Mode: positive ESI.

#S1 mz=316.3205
284.1137 , 77 | 102.0858 , 179 | 88.0738 , 66 | 70.0647 , 272 | 67.0526 , 532 = C5H7+ | 58.0716 , 167 | 57.0701 , 1000 = C4H9+ | 55.0527 , 236 = C4H7+
ID: Ion formula C19H42NO2+; adduct and structure open. Eluted at 2.4 min.

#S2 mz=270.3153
170.0994 , 67 | 168.0762 , 63 | 67.0535 , 64 | 59.0685 , 28 | 58.0644 , 1000 = C3H8N+ | 57.0682 , 67 = C4H9+ | 55.0549 , 110 = C4H7+ | 53.0410 , 208
ID: Ion formula C18H40N+; adduct and structure open. Eluted at 2.5 min.
Candidates, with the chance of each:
0.10 Dimethyldioctylammonium, CCCCCCCC[N+](C)(C)CCCCCCCC as [M]+
0.08 N,N-dimethylhexadecan-1-amine, CCCCCCCCCCCCCCCCN(C)C as [M+H]+
0.82 not listed

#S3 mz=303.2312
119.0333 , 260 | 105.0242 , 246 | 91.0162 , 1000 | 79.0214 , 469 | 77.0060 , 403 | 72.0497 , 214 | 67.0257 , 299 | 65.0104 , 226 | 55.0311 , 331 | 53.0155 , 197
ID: Not annotated. Eluted at 2.5 min.

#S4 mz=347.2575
131.0820 , 451 | 129.0681 , 447 = C10H9+ | 105.0689 , 640 = C8H9+ | 93.0698 , 287 = C7H9+ | 91.0533 , 1000 = C7H7+ | 81.0683 , 442 = C6H9+ | 79.0532 , 483 = C6H7+ | 77.0376 , 549 = C6H5+ | 67.0546 , 356 = C5H7+ | 55.0539 , 854 = C4H7+
ID: Ion formula C22H35O3+; adduct and structure open. Eluted at 2.3 min.

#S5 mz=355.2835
81.0683 , 280 = C6H9+ | 79.0519 , 134 | 78.0388 , 73 | 70.0620 , 65 | 69.0669 , 107 | 67.0533 , 251 = C5H7+ | 57.0700 , 202 = C4H9+ | 57.0327 , 370 = C3H5O+ | 56.0475 , 69 | 55.0528 , 1000 = C4H7+
ID: Ion formula C21H39O4+; adduct and structure open. Eluted at 2.5 min.

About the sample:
Organism: Antarctic bacteria
Mass spectrometer: Agilent QTOF
Preparation in this study: In situ ethyl acetate extraction of 7-day cultures at 15 °C, dried, resuspended in methanol; 1 µL on Zorbax C8 RRHD column, water/acetonitrile gradient, Agilent QTOF MS/MS at 20 eV.
Project: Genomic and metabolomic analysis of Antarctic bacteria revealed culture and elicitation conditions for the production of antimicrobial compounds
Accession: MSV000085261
